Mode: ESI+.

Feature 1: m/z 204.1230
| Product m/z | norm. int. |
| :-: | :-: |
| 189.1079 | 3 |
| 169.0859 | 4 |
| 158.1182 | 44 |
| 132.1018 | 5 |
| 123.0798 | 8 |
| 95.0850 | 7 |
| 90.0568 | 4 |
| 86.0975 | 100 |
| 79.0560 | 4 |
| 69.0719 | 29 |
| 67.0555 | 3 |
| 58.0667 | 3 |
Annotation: Ion formula C9H18NO4+; adduct and structure open. Class: Carboxylic acids and derivatives. Estimated probability 1.00. Elutes at 7.4 min.
Annotated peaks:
  86.0975 = C5H12N+ (loss of C4H6O4)
  95.0850 = C7H11+ (loss of C2H7NO4)
  123.0798 = C8H11O+ (loss of CH7NO3)
  132.1018 = C6H14NO2+ (loss of C3H4O2)
  158.1182 = C8H16NO2+ (loss of CH2O2)
  169.0859 = C9H13O3+ (loss of H2O + NH3)

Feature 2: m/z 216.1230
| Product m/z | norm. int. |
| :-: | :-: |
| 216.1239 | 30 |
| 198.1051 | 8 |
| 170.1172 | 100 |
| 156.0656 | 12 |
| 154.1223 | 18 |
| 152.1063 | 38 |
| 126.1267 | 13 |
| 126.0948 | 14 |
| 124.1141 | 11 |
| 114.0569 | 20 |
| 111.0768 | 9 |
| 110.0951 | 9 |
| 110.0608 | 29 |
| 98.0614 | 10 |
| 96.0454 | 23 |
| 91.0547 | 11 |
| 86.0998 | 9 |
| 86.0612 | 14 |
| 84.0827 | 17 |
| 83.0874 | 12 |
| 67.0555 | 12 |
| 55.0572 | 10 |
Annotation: C10H18NO4+; most likely C10H17NO4 as [M+H]+. No structure assigned. Estimated probability 0.93. Elutes at 8.1 min.
Annotated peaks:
  67.0555 = C5H7+ (loss of C5H11NO4)
  86.0612 = C4H8NO+ (loss of C6H10O3)
  91.0547 = C7H7+ (loss of C3H11NO4)
  96.0454 = C5H6NO+ (loss of C5H12O3)
  98.0614 = C5H8NO+ (loss of C5H10O3)
  110.0608 = C6H8NO+ (loss of C4H10O3)
  152.1063 = C9H14NO+ (loss of CH2O2 + H2O)
  154.1223 = C9H16NO+ (loss of CH2O3)
  156.0656 = C7H10NO3+ (loss of C3H8O)
  170.1172 = C9H16NO2+ (loss of CH2O2)
  216.1239 = precursor

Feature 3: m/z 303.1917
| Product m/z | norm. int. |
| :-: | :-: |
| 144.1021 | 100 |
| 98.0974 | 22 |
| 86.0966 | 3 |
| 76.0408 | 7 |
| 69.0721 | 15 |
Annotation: C14H27N2O5+; most likely C14H26N2O5 as [M+H]+. No structure assigned. Class: Carboxylic acids and derivatives. Estimated probability 0.93. Elutes at 8.1 min.
Annotated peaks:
  98.0974 = C6H12N+
  144.1021 = C7H14NO2+ (loss of C7H13NO3)

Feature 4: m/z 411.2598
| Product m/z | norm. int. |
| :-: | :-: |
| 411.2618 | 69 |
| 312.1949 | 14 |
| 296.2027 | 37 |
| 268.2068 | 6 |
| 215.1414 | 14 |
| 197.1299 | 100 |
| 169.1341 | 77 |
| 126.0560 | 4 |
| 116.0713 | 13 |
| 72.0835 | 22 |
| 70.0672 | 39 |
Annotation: C20H35N4O5+; most likely C20H34N4O5 as [M+H]+. No structure assigned. Class: Polypeptides. Estimated probability 1.00. Elutes at 8.1 min.
Ranked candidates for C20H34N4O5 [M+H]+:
  CC(C)C(N)C(=O)N1CCCC1C(=O)NC(C(=O)N1CCCC1C(=O)O)C(C)C (in silico), p=0.21
  Pro-Val-Val-Pro, CC(C)C(NC(=O)C1CCCN1)C(=O)NC(C(=O)N1CCCC1C(=O)O)C(C)C, p=0.04
  something else, p=0.75
Annotated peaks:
  116.0713 = C5H10NO2+
  126.0560 = C6H8NO2+
  169.1341 = C9H17N2O+
  197.1299 = C10H17N2O2+
  215.1414 = C13H17N3+•
  268.2068 = C19H26N+ (loss of CH9N3O5)
  411.2618 = precursor

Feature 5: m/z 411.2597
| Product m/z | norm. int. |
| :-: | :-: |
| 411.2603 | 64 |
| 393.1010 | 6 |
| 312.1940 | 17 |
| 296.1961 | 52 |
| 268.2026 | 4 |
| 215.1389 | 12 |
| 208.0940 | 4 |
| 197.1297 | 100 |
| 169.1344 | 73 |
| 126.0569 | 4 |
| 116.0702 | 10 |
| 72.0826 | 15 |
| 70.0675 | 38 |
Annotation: C20H35N4O5+; most likely C20H34N4O5 as [M+H]+. No structure assigned. Class: Polypeptides. Estimated probability 1.00. Elutes at 8.1 min.
Ranked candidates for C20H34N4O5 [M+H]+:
  CC(C)C(N)C(=O)N1CCCC1C(=O)NC(C(=O)N1CCCC1C(=O)O)C(C)C (in silico), p=0.21
  Pro-Val-Val-Pro, CC(C)C(NC(=O)C1CCCN1)C(=O)NC(C(=O)N1CCCC1C(=O)O)C(C)C, p=0.04
  something else, p=0.75
Annotated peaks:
  116.0702 = C5H10NO2+
  169.1344 = C9H17N2O+
  197.1297 = C10H17N2O2+
  215.1389 = C10H19N2O3+ (loss of C10H16N2O2)
  268.2026 = C14H26N3O2+ (loss of C6H9NO3)
  296.1961 = C15H26N3O3+ (loss of C5H9NO2)
  411.2603 = precursor

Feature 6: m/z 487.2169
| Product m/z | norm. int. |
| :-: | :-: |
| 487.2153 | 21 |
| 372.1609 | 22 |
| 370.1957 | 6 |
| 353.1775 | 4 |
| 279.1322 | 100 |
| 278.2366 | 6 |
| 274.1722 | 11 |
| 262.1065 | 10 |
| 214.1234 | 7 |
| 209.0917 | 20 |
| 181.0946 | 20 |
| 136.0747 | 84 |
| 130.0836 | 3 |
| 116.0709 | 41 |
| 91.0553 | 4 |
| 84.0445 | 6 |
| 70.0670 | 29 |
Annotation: C24H31N4O7+; most likely C24H30N4O7 as [M+H]+. No structure assigned. Class: Polypeptides. Estimated probability 0.98. Elutes at 8.0 min.
Ranked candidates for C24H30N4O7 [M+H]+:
  O=C1CCC(C(=O)N2CCCC2C(=O)NC(Cc2ccc(O)cc2)C(=O)N2CCCC2C(=O)O)N1 (in silico), p=0.14
  something else, p=0.86
Annotated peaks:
  84.0445 = C4H6NO+
  116.0709 = C5H10NO2+
  136.0747 = C6H8N4+•
  181.0946 = C4H13N4O4+
  209.0917 = C10H13N2O3+
  214.1234 = C14H16NO+
  274.1722 = C21H22+•
  372.1609 = C22H20N4O2+•
  487.2153 = precursor

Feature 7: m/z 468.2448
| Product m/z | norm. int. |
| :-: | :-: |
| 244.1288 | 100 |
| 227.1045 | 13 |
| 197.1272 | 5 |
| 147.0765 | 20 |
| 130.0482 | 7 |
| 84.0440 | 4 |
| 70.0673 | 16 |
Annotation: Ion formula C21H34N5O7+; adduct and structure open. Class: Polypeptides. Estimated probability 1.00. Elutes at 7.8 min.
Annotated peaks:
  84.0440 = C4H6NO+
  147.0765 = C5H11N2O3+
  227.1045 = C10H15N2O4+
  244.1288 = C10H18N3O4+

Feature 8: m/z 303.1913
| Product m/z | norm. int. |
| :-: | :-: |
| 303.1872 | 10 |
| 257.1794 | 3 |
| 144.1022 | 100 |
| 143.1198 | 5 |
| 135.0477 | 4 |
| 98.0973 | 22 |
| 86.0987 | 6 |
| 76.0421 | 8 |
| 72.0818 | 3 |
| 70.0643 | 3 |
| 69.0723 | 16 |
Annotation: C14H27N2O5+; most likely C14H26N2O5 as [M+H]+. No structure assigned. Class: Carboxylic acids and derivatives. Estimated probability 0.92. Elutes at 8.1 min.
Annotated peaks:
  98.0973 = C6H12N+
  144.1022 = C7H14NO2+ (loss of C7H13NO3)

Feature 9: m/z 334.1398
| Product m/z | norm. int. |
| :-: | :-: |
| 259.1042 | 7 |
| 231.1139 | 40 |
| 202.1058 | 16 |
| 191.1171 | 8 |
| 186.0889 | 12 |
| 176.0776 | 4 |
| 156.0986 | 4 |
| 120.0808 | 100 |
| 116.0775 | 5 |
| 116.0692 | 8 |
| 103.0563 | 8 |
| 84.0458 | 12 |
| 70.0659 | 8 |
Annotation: Ion formula C16H20N3O5+; adduct and structure open. Estimated probability 0.99. Elutes at 7.6 min.
Annotated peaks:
  70.0659 = C4H8N+
  120.0808 = C8H10N+
  191.1171 = C11H15N2O+ (loss of C5H5NO4)
  231.1139 = C13H15N2O2+ (loss of C3H5NO3)

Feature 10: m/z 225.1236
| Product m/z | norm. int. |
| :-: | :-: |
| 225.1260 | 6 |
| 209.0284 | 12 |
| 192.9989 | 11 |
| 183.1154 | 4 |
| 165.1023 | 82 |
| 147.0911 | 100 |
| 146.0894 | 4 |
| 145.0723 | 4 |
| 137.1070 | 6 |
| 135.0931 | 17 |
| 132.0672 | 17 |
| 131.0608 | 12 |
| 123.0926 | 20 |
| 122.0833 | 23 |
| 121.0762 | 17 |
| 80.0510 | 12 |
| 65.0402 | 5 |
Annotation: C11H17N2O3+; most likely C11H16N2O3 as [M+H]+. No structure assigned. Class: Diazines. Estimated probability 0.99. Elutes at 7.5 min.
Annotated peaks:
  121.0762 = C7H9N2+ (loss of C4H8O3)
  122.0833 = C7H10N2+•
  123.0926 = C7H11N2+ (loss of C4H6O3)
  131.0608 = C8H7N2+ (loss of C3H10O3)
  135.0931 = C8H11N2+ (loss of C3H6O3)
  137.1070 = C8H13N2+ (loss of C3H4O3)
  147.0911 = C9H11N2+ (loss of C2H6O3)
  165.1023 = C9H13N2O+ (loss of C2H4O2)
  225.1260 = precursor

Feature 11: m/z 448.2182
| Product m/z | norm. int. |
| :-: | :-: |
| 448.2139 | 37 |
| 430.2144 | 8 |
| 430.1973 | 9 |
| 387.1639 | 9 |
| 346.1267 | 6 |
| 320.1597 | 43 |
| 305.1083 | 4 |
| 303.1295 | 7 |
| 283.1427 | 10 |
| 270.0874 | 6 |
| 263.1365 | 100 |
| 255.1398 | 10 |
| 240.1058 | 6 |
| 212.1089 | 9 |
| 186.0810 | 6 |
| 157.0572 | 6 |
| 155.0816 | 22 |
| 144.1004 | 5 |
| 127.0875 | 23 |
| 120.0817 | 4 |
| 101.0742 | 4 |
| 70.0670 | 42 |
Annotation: C21H30N5O6+; most likely C21H29N5O6 as [M+H]+. No structure assigned. Class: Polypeptides. Estimated probability 0.96. Elutes at 8.1 min.
Ranked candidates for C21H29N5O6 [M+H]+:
  CC(N)C(=O)NCC(=O)NCC(=O)N1CCCC1C(=O)NC(Cc1ccccc1)C(=O)O (in silico), p=0.16
  something else, p=0.84
Annotated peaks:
  120.0817 = C8H10N+
  127.0875 = C6H11N2O+
  155.0816 = C7H11N2O2+
  212.1089 = C14H14NO+
  255.1398 = C17H19O2+ (loss of C4H11N5O4)
  263.1365 = C9H19N4O5+ (loss of C12H11NO)
  270.0874 = C14H12N3O3+ (loss of C7H18N2O3)
  303.1295 = C11H19N4O6+ (loss of C10H11N)
  320.1597 = C16H22N3O4+ (loss of C5H8N2O2)

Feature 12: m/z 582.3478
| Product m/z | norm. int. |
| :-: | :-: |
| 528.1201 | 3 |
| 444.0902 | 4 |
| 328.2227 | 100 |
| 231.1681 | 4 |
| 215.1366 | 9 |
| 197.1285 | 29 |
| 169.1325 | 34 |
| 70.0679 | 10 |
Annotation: C28H48N5O8+; most likely C28H47N5O8 as [M+H]+. No structure assigned. Estimated probability 0.92. Elutes at 7.6 min.
Annotated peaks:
  197.1285 = C10H17N2O2+
  328.2227 = C16H30N3O4+

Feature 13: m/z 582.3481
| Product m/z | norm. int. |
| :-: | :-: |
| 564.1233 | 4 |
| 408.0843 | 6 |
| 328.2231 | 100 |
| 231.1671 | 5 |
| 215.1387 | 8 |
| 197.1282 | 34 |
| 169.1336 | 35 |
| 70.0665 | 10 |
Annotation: C28H48N5O8+; most likely C28H47N5O8 as [M+H]+. No structure assigned. Estimated probability 0.91. Elutes at 7.7 min.
Annotated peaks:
  169.1336 = C9H17N2O+
  197.1282 = C10H17N2O2+
  215.1387 = C10H19N2O3+
  328.2231 = C16H30N3O4+

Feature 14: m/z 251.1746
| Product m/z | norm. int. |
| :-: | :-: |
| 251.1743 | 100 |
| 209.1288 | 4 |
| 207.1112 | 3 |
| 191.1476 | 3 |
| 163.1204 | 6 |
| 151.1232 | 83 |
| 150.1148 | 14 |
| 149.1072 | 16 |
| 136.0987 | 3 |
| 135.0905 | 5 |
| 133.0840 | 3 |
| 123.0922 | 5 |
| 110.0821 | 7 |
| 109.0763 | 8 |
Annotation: Ion formula C14H23N2O2+; adduct and structure open. Estimated probability 0.99. Elutes at 7.8 min.
Annotated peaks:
  109.0763 = C6H9N2+ (loss of C8H14O2)
  123.0922 = C7H11N2+ (loss of C7H12O2)
  149.1072 = C9H13N2+ (loss of C5H10O2)
  150.1148 = C9H14N2+•
  151.1232 = C9H15N2+ (loss of C5H8O2)
  209.1288 = C11H17N2O2+ (loss of C3H6)
  251.1743 = precursor

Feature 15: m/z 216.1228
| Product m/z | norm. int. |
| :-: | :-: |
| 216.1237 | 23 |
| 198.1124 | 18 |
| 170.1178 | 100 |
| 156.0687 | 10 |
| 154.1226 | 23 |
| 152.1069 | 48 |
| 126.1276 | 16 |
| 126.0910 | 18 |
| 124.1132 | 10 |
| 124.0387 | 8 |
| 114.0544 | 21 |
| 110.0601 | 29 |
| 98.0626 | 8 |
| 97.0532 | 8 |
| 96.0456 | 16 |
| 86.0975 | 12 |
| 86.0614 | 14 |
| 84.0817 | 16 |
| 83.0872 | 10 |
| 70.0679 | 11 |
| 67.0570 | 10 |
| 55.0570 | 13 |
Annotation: Ion formula C10H18NO4+; adduct and structure open. Estimated probability 1.00. Elutes at 8.1 min.
Annotated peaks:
  84.0817 = C5H10N+ (loss of C5H8O4)
  86.0614 = C4H8NO+ (loss of C6H10O3)
  86.0975 = C5H12N+ (loss of C5H6O4)
  96.0456 = C5H6NO+ (loss of C5H12O3)
  110.0601 = C6H8NO+ (loss of C4H10O3)
  114.0544 = C5H8NO2+ (loss of C5H10O2)
  124.1132 = C8H14N+ (loss of C2H4O4)
  126.0910 = C7H12NO+ (loss of C3H6O3)
  126.1276 = C8H16N+ (loss of C2H2O4)
  152.1069 = C9H14NO+ (loss of CH2O2 + H2O)
  154.1226 = C9H16NO+ (loss of CH2O3)
  170.1178 = C9H16NO2+ (loss of CH2O2)
  198.1124 = C10H16NO3+ (loss of H2O)
  216.1237 = precursor

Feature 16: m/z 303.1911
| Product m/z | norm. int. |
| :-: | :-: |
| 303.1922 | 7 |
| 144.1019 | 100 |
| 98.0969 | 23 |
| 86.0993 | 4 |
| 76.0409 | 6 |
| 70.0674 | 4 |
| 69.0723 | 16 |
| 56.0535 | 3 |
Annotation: C14H27N2O5+; most likely C14H26N2O5 as [M+H]+. No structure assigned. Class: Carboxylic acids and derivatives. Estimated probability 0.93. Elutes at 8.1 min.
Annotated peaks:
  98.0969 = C6H12N+
  144.1019 = C7H14NO2+ (loss of C7H13NO3)
  303.1922 = precursor

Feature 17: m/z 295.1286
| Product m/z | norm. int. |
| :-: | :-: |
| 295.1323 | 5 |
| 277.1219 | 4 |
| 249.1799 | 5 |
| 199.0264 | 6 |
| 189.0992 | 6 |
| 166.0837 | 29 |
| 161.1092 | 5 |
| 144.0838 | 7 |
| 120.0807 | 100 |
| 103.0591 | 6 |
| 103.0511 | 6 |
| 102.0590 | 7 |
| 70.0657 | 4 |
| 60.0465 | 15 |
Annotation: C14H19N2O5+; most likely C14H18N2O5 as [M+H]+. No structure assigned. Class: Carboxylic acids and derivatives. Estimated probability 1.00. Elutes at 7.5 min.
Ranked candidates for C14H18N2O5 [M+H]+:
  Glutamylphenylalanine, NC(CCC(=O)NC(Cc1ccccc1)C(=O)O)C(=O)O, p=0.24
  CC(=O)NC(CO)C(=O)NC(Cc1ccccc1)C(=O)O, p=0.11
  something else, p=0.65
Annotated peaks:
  103.0511 = C3H7N2O2+ (loss of C11H12O3)
  120.0807 = C8H10N+ (loss of C6H9NO5)
  295.1323 = precursor

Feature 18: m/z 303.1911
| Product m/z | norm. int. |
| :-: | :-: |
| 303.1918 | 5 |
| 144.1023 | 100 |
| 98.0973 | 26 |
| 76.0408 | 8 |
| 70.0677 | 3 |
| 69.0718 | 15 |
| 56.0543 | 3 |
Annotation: C14H27N2O5+; most likely C14H26N2O5 as [M+H]+. No structure assigned. Class: Carboxylic acids and derivatives. Estimated probability 0.93. Elutes at 8.1 min.
Annotated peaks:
  98.0973 = C6H12N+
  144.1023 = C7H14NO2+ (loss of C7H13NO3)
  303.1918 = precursor

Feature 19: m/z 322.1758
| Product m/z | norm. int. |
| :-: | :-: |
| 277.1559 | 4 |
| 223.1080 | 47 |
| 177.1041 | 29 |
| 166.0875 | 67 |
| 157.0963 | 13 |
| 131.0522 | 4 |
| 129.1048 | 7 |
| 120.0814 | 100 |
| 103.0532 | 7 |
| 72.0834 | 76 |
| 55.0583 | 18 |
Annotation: Ion formula C16H24N3O4+; adduct and structure open. This ion alone may not settle the call. Estimated probability 0.95. Elutes at 8.3 min.
Annotated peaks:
  120.0814 = C8H10N+
  166.0875 = C9H12NO2+ (loss of C7H12N2O2)
  223.1080 = C11H15N2O3+ (loss of C5H9NO)
  277.1559 = C15H21N2O3+ (loss of CH3NO)

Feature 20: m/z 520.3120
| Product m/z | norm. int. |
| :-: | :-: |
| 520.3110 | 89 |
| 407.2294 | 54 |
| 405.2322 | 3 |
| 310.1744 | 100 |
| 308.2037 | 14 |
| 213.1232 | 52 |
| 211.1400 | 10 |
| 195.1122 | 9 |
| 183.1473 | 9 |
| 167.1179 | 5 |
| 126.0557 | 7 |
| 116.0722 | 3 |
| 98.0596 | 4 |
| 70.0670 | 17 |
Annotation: C26H42N5O6+; most likely C26H41N5O6 as [M+H]+. No structure assigned. Class: Polypeptides. Estimated probability 1.00. Elutes at 7.8 min.
Ranked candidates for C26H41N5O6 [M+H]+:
  CCC(C)C(N)C(=O)N1CCCC1C(=O)N1CCCC1C(=O)N1CCCC1C(=O)N1CCCC1C(=O)O (in silico), p=0.12
  CC(C)CC(N)C(=O)N1CCCC1C(=O)N1CCCC1C(=O)N1CCCC1C(=O)N1CCCC1C(=O)O (in silico), p=0.08
  something else, p=0.80
Annotated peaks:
  126.0557 = C6H8NO2+
  167.1179 = C9H15N2O+
  211.1400 = C6H19N4O4+
  213.1232 = C10H17N2O3+
  308.2037 = C21H26NO+
  310.1744 = C10H24N5O6+
  407.2294 = C20H31N4O5+ (loss of C6H11NO)
  520.3110 = precursor

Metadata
Source given for the study: vinegar
Acquired on: Agilent 5977B,  TripleTOF5600
Sample: material: commercial vinegar
Study: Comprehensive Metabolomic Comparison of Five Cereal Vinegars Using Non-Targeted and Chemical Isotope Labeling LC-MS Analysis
